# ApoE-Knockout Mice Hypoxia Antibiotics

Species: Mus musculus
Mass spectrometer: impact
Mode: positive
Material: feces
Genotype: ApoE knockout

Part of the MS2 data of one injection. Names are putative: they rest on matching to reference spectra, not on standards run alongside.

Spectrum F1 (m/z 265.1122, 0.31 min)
81.045 0.07 C4H5N2+
113.029 0.07
122.072 1.00 C6H8N3+
123.074 0.12
126.037 0.05 C6H8NS+
144.048 0.75 C6H10NOS+
145.050 0.07
Assignment: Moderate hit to Thiamine, Cc1ncc(C[n+]2csc(CCO)c2C)c(=N)[nH]1; C12H17N4OS as [M]+. The formula is firmer than the structure. Belongs to Diazines.

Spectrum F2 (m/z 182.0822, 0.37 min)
77.037 0.04
78.962 0.03
84.082 0.03
84.099 0.03
88.953 0.03
91.054 1.00 C7H7+ (C2H5NO3 lost)
92.058 0.21
93.093 0.04
94.034 0.03
95.049 0.47 C6H7O+ (C3H5NO2 lost)
97.972 0.05
107.049 0.27 C7H7O+ (C2H5NO2 lost)
108.052 0.05
108.083 0.06
109.065 0.12 C7H9O+ (C2H3NO2 lost)
117.060 0.09
118.067 0.09
119.049 0.73 C8H7O+ (CH5NO2 lost)
120.055 0.10
123.045 0.37 C7H7O2+ (C2H5NO lost)
136.075 0.52 C8H10NO+ (CH2O2 lost)
137.020 0.03
137.060 0.08
137.079 0.06
138.990 0.07
144.049 0.05
147.042 0.10
157.001 0.05
Assignment: [M+H]+ of C9H11NO3. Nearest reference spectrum Tyrosine, NC(Cc1ccc(O)cc1)C(=O)O; the fit is partial, so an isomer is as likely.

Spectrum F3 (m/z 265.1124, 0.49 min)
86.097 0.07 C5H12N+
98.100 0.07
101.025 0.05
110.035 0.05 C4H4N3O+
113.031 0.07
120.046 0.06 C7H6NO+
120.082 0.06 C8H10N+
122.071 1.00 C6H8N3+
123.074 0.08
126.039 0.06 C6H8NS+
128.107 0.05 C7H14NO+
131.060 0.10 C8H7N2+
132.101 0.09
135.031 0.06 C5H3N4O+
136.068 0.06
137.047 0.05 C5H5N4O+
144.015 0.06
144.048 0.48 C6H10NOS+
145.051 0.05
152.057 0.31
153.041 0.07
166.070 0.10 C9H12NS+ (C3H5N3O lost)
182.122 0.08
191.033 0.07
200.128 0.20
201.134 0.09
228.119 0.07
246.137 0.06
Assignment: Composition C12H17N4OS+; not identified further. Likely class: Diazines. Confidence 0.98.

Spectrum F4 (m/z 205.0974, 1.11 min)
78.106 0.07
79.054 0.06
91.054 0.16 C7H7+
93.043 0.06
103.056 0.12 C8H7+
105.069 0.06 C8H9+
110.069 0.07
115.055 0.27 C9H7+ (C2H6N2O2 lost)
116.051 0.06
117.058 0.20
118.065 1.00 C8H8N+ (C3H5NO2 lost)
119.068 0.30
127.056 0.08 C10H7+ (CH6N2O2 lost)
128.051 0.06 C9H6N+ (C2H7NO2 lost)
130.065 0.31 C9H8N+ (C2H5NO2 lost)
132.081 0.42 C9H10N+ (C2H3NO2 lost)
133.082 0.06
138.969 0.06
142.066 0.26 C10H8N+ (CH5NO2 lost)
143.073 0.54
144.081 0.31 C10H10N+ (CH3NO2 lost)
145.088 0.10
146.061 0.52 C9H8NO+ (C2H5NO lost)
146.101 0.06
147.064 0.18
159.091 0.20 C10H11N2+ (CH2O2 lost)
160.084 0.06
170.062 0.16 C11H8NO+ (H2O + NH3 lost)
Assignment: Tentative: Tryptophan (C11H12N2O2, [M+H]+), NC(Cc1c[nH]c2ccccc12)C(=O)O, or a close isomer.

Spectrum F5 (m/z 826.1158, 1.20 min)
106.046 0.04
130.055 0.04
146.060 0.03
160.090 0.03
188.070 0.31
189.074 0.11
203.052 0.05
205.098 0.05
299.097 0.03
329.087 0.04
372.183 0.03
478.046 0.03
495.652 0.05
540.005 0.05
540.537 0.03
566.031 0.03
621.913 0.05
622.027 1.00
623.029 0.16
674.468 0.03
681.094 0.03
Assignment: Unknown.

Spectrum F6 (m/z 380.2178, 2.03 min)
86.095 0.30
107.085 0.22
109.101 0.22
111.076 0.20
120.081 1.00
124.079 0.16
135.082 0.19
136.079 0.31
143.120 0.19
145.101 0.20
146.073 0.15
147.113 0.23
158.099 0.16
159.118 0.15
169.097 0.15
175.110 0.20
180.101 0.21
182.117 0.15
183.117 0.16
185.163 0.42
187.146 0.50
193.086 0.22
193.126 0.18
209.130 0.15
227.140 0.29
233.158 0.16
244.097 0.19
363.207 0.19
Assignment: No annotation.

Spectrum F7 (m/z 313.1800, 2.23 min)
119.086 0.09 C9H11+
143.086 0.13 C11H11+
145.102 0.15 C11H13+
147.082 0.12 C10H11O+
155.086 0.13 C12H11+
157.102 0.10 C12H13+
167.087 0.16 C13H11+
168.095 0.18
169.102 0.52 C13H13+
173.097 0.14 C12H13O+
181.100 0.19 C14H13+
182.110 0.14
183.119 0.18 C14H15+
187.112 0.25 C13H15O+
195.118 0.17 C15H15+
196.125 0.10
197.096 0.11 C14H13O+
199.113 0.12 C14H15O+
207.115 0.14 C16H15+
209.134 0.13 C16H17+
210.142 0.14
211.113 1.00 C15H15O+
212.116 0.17
223.148 0.13 C17H19+ (C3H6O3 lost)
225.125 0.19
226.128 0.09
238.170 0.15
267.174 0.64 C19H23O+ (CH2O2 lost)
Assignment: Ion C20H25O3+, likely [M+H]+ of C20H24O3; structure open. Confidence 0.86.
Ranked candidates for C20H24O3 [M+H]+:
CCc1c(C)ccc2c1C(=O)CC1C3(C)CCCC21COC3=O: 26%
C=C(C)c1ccc2c(c1)C(=O)CC1C(C)(C(=O)O)CCCC21C (in silico): 8%
CCc1c(C)ccc2c1C(=O)CC1C3(C)CCCC21OCC3=O: 4%
something else: 62%

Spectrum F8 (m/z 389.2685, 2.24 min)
95.087 0.28 C7H11+
107.084 0.32 C8H11+
119.087 0.22 C9H11+
131.085 0.19 C10H11+
133.102 0.31 C10H13+
135.117 0.23 C10H15+
143.085 0.28 C11H11+
145.103 0.28 C11H13+
147.117 0.41 C11H15+
149.098 0.23 C10H13O+
157.101 0.46 C12H13+
159.117 0.38 C12H15+
161.132 0.22 C12H17+
171.117 0.24 C13H15+
173.135 0.22
183.115 0.23 C14H15+
185.133 0.29 C14H17+
197.133 0.29 C15H17+
199.148 0.24 C15H19+
211.148 0.32 C16H19+
213.162 0.21 C16H21+
225.164 0.21 C17H21+
228.046 0.27
317.226 0.20 C24H29+ (H8O4 lost)
335.238 0.57 C24H31O+ (3 H2O lost)
353.246 1.00 C24H33O2+ (2 H2O lost)
354.249 0.26
371.257 0.33 C24H35O3+ (H2O lost)
Assignment: The ion is best explained as C24H37O4+.

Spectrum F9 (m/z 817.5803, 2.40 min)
159.117 0.05 C12H15+
161.133 0.03
337.252 0.11 C24H33O+
355.264 1.00 C24H35O2+
356.266 0.23
357.268 0.04
371.256 0.03
373.273 0.67 C24H37O3+
374.277 0.15
391.283 0.03
Assignment: Composition C48H81O10+; not identified further. Likely class: Steroids and steroid derivatives. Confidence 1.00.
Ranked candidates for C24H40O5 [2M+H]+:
cholic acid, CC(CCC(=O)O)C1CCC2C3C(O)CC4CC(O)CCC4(C)C3CC(O)C12C: 30%
something else: 70%

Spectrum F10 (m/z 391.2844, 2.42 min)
95.086 0.13 C7H11+
105.070 0.20 C8H9+
107.086 0.25 C8H11+
109.101 0.19 C8H13+
119.086 0.27 C9H11+
121.101 0.14 C9H13+
131.086 0.19 C10H11+
133.101 0.35 C10H13+
135.117 0.29 C10H15+
145.101 0.24 C11H13+
147.117 0.52 C11H15+
149.133 0.21 C11H17+
157.103 0.18 C12H13+
159.118 0.79 C12H15+
161.133 0.43 C12H17+
171.117 0.16 C13H15+
173.133 0.24 C13H17+
175.150 0.15 C13H19+
177.127 0.17 C12H17O+
185.133 0.26 C14H17+
193.123 0.15 C12H17O2+
195.138 0.15 C12H19O2+
199.148 0.30 C15H19+
213.164 0.31 C16H21+
227.179 0.15 C17H23+
337.252 0.26 C24H33O+ (3 H2O lost)
355.262 1.00 C24H35O2+ (2 H2O lost)
356.266 0.21
Assignment: Composition C24H39O4+; not identified further. Likely class: Steroids and steroid derivatives. Confidence 1.00.

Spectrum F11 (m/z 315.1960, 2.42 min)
129.070 0.15 C10H9+
131.087 0.09 C10H11+
143.085 0.13 C11H11+
155.087 0.17 C12H11+
167.086 0.10 C13H11+
175.112 0.16 C12H15O+
179.086 0.09
181.103 0.29 C14H13+
182.107 0.08
183.118 0.21 C14H15+
189.126 0.12 C13H17O+
195.118 1.00 C15H15+
196.121 0.17
207.117 0.08
208.124 0.07
209.133 0.22 C16H17+
210.139 0.13
213.128 0.10 C15H17O+
214.128 0.09
221.133 0.11 C17H17+ (C3H10O3 lost)
222.138 0.09
223.148 0.24 C17H19+ (C3H8O3 lost)
236.157 0.09
251.179 0.58 C19H23+ (CH2O2 + H2O lost)
252.181 0.10
269.189 0.39 C19H25O+ (CH2O2 lost)
270.190 0.09
297.185 0.09 C20H25O2+ (H2O lost)
Assignment: Composition C20H27O3+; not identified further. Confidence 1.00.

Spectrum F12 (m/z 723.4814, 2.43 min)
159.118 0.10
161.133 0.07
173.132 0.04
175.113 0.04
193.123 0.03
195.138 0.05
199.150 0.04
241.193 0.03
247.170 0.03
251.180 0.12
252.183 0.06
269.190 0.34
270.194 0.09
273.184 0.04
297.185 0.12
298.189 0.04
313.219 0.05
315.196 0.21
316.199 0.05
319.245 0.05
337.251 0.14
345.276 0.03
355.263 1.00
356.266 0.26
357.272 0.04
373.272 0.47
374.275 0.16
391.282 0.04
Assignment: No annotation.

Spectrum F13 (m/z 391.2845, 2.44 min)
93.070 0.19 C7H9+
95.086 0.18 C7H11+
105.070 0.28 C8H9+
107.085 0.18 C8H11+
119.085 0.26 C9H11+
121.102 0.19 C9H13+
131.086 0.23 C10H11+
133.101 0.38 C10H13+
135.117 0.37 C10H15+
145.102 0.38 C11H13+
147.118 0.46 C11H15+
149.133 0.20 C11H17+
157.102 0.22 C12H13+
159.117 0.76 C12H15+
161.133 0.65 C12H17+
173.132 0.35 C13H17+
175.149 0.21 C13H19+
177.130 0.25
185.133 0.20 C14H17+
195.138 0.19 C12H19O2+
197.133 0.15 C15H17+
199.148 0.28 C15H19+
213.164 0.28 C16H21+
227.178 0.16
241.194 0.18 C18H25+
337.252 0.31 C24H33O+ (3 H2O lost)
355.263 1.00 C24H35O2+ (2 H2O lost)
356.266 0.23
Assignment: Composition C24H39O4+; not identified further. Likely class: Steroids and steroid derivatives. Confidence 1.00.

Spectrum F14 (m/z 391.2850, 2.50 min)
95.085 0.11 C7H11+
105.070 0.25 C8H9+
107.085 0.16 C8H11+
109.101 0.09 C8H13+
119.086 0.17 C9H11+
121.102 0.12 C9H13+
131.086 0.19 C10H11+
133.102 0.35 C10H13+
135.117 0.21 C10H15+
145.102 0.27 C11H13+
147.117 0.28 C11H15+
149.133 0.10 C11H17+
159.118 0.73 C12H15+
161.133 0.25 C12H17+
173.133 0.25 C13H17+
177.128 0.14 C12H17O+
185.133 0.15 C14H17+
187.149 0.13 C14H19+
195.138 0.14 C12H19O2+
199.148 0.25 C15H19+
213.165 0.22 C16H21+
227.180 0.11 C17H23+
247.169 0.09 C16H23O2+
319.242 0.10 C24H31+ (H8O4 lost)
337.252 0.27 C24H33O+ (3 H2O lost)
355.263 1.00 C24H35O2+ (2 H2O lost)
356.266 0.15
373.273 0.14 C24H37O3+ (H2O lost)
Assignment: Composition C24H39O4+; not identified further. Likely class: Steroids and steroid derivatives. Confidence 1.00.

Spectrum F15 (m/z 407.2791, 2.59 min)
105.070 0.50 C8H9+
119.085 0.63 C9H11+
121.101 0.32 C9H13+
131.087 0.48 C10H11+
133.102 0.46 C10H13+
135.117 0.35 C10H15+
145.101 0.68 C11H13+
147.117 0.42 C11H15+
149.132 0.36 C11H17+
157.101 0.37 C12H13+
159.117 0.80 C12H15+
161.132 0.75 C12H17+
163.111 0.32 C11H15O+
171.118 0.39 C13H15+
175.113 0.45 C12H15O+
177.129 0.45 C12H17O+
185.131 0.44 C14H17+
189.129 0.43 C13H17O+
195.138 0.33 C12H19O2+
199.150 0.47 C15H19+
213.161 0.35
215.178 0.46 C16H23+
225.165 0.33
229.158 0.36 C16H21O+
335.236 0.49 C24H31O+ (H8O4 lost)
337.252 0.42
353.246 1.00 C24H33O2+ (3 H2O lost)
355.263 0.50
Assignment: Composition C24H39O5+; not identified further. Likely class: Steroids and steroid derivatives. Confidence 1.00.

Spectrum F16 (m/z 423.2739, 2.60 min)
105.070 0.52 C8H9+
121.102 0.41 C9H13+
133.102 0.33 C10H13+
135.116 0.42 C10H15+
145.102 0.63 C11H13+
147.117 0.58 C11H15+
149.133 0.32 C11H17+
157.102 0.25 C12H13+
159.117 0.64 C12H15+
161.135 0.48
163.112 0.31 C11H15O+
171.116 0.30 C13H15+
173.134 0.36 C13H17+
177.128 0.27 C12H17O+
185.133 0.28 C14H17+
195.138 0.26 C12H19O2+
199.150 0.32 C15H19+
207.138 0.29 C13H19O2+
213.164 0.37 C16H21+
247.169 0.25 C16H23O2+
335.236 0.27
341.246 0.57
351.233 0.34 C24H31O2+ (H8O4 lost)
353.247 0.32
355.262 1.00
373.275 0.52
389.268 0.62
405.263 0.69 C24H37O5+ (H2O lost)
Assignment: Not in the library, but it fragments like a known compound (CC(CCC(=O)O)C1CCC2C3C(O)CC4CC(=O)CCC4(C)C3CCC12C) offset by +31.9898 = +O2. So [M+H]+ of C24H38O6. The formula is firmer than the structure.

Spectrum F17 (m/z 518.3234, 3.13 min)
84.082 0.04 C5H10N+
86.102 0.04
91.054 0.05 C7H7+
94.077 0.04
104.107 0.19 C5H14NO+
105.069 0.04
108.091 0.04
146.057 0.03
164.990 0.03
171.088 0.03
184.042 0.04 C11H6NO2+
184.074 1.00 C5H15NO4P+
185.075 0.04
187.111 0.05 C13H15O+
195.084 0.03
202.020 0.04
217.071 0.03
244.108 0.04
252.269 0.09 C17H34N+
264.269 0.22 C18H34N+
265.270 0.04
299.174 0.04
359.107 0.04
475.255 0.03
485.330 0.04
500.310 0.04
500.344 0.04
518.329 0.07 C26H49NO7P+ precursor
Assignment: LPC 18:3, C26H48NO7P, [M+H]+; lysophosphatidylcholine by its class-specific fragments.

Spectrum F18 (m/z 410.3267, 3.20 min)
95.085 0.09 C7H11+
107.086 0.08 C8H11+
109.101 0.08 C8H13+
119.085 0.07 C9H11+
121.101 0.10 C9H13+
133.101 0.09 C10H13+
135.117 0.15 C10H15+
147.117 0.10 C11H15+
149.133 0.15 C11H17+
161.133 0.14 C12H17+
163.149 0.12 C12H19+
175.148 0.14 C13H19+
187.148 0.08 C14H19+
189.165 0.09 C14H21+
195.138 0.16 C12H19O2+
201.165 0.10 C15H21+
215.180 0.18 C16H23+
221.154 0.14 C14H21O2+
229.196 0.09
235.168 0.09
243.212 0.13
247.171 0.18
261.186 0.10
275.202 0.09
321.257 0.07 C24H33+ (H11NO4 lost)
339.268 0.09 C24H35O+ (H9NO3 lost)
357.279 1.00 C24H37O2+ (2 H2O + NH3 lost)
358.282 0.21
Assignment: Tentative: Deoxycholic acid (C24H40O4, [M+NH4]+), C(=O)(O)CCC(C)C1CCC2C3CCC4CC(O)CCC4(C)C3CC(O)C12C, or a close isomer. Alternative with the same formula: ChenoDeoxyCholic acid (CC(CCC(=O)O)C1CCC2C3C(O)CC4CC(O)CCC4(C)C3CCC12C).

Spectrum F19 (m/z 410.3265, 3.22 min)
107.086 0.10 C8H11+
109.101 0.11 C8H13+
121.101 0.09 C9H13+
133.101 0.10 C10H13+
135.118 0.17 C10H15+
147.117 0.15 C11H15+
149.132 0.17 C11H17+
161.134 0.15 C12H17+
163.149 0.10 C12H19+
175.149 0.13 C13H19+
189.165 0.07 C14H21+
193.122 0.07
195.139 0.14 C12H19O2+
201.165 0.09 C15H21+
207.139 0.08
215.180 0.17 C16H23+
221.155 0.13 C14H21O2+
229.196 0.10
243.211 0.07
247.169 0.17
261.184 0.12
275.199 0.11
321.257 0.10 C24H33+ (H11NO4 lost)
337.252 0.08
339.268 0.12 C24H35O+ (H9NO3 lost)
355.262 0.11
357.278 1.00 C24H37O2+ (2 H2O + NH3 lost)
358.282 0.22
Assignment: Formula C24H40O4, ion [M+NH4]+. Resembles Deoxycholic acid (CC(CCC(=O)O)C1CCC2C3CCC4CC(O)CCC4(C)C3CC(O)C12C) but not peak for peak; possibly an isomer. The isomer ChenoDeoxyCholic acid (CC(CCC(=O)O)C1CCC2C3C(O)CC4CC(O)CCC4(C)C3CCC12C) fits about as well. (Lipids and lipid-like molecules / Steroids and steroid derivatives)

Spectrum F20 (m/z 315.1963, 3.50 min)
107.088 0.04
117.069 0.06 C9H9+
121.101 0.04
129.072 0.06 C10H9+
131.086 0.14 C10H11+
145.066 0.05 C10H9O+
147.083 0.09
147.120 0.04
157.066 0.09 C11H9O+
157.098 0.04
159.119 0.04
171.083 0.20
173.095 0.09 C12H13O+
181.102 0.05 C14H13+
183.120 0.04
185.098 0.04 C13H13O+
185.134 0.04 C14H17+
187.113 1.00 C13H15O+
188.116 0.04
197.133 0.04 C15H17+
199.112 0.19 C14H15O+
200.112 0.04
209.134 0.05 C16H17+
211.149 0.05
213.127 0.18 C15H17O+
214.131 0.05
227.143 0.07 C16H19O+ (C4H8O2 lost)
253.202 0.04
Assignment: Formula C20H26O3, ion [M+H]+. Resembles 1,4a-dimethyl-9-oxo-7-propan-2-yl-3,4,10,10a-tetrahydro-2H-phenanthrene-1-carboxylic acid (CC(C)c1ccc2c(c1)C(=O)CC1C(C)(C(=O)O)CCCC21C) but not peak for peak; possibly an isomer.
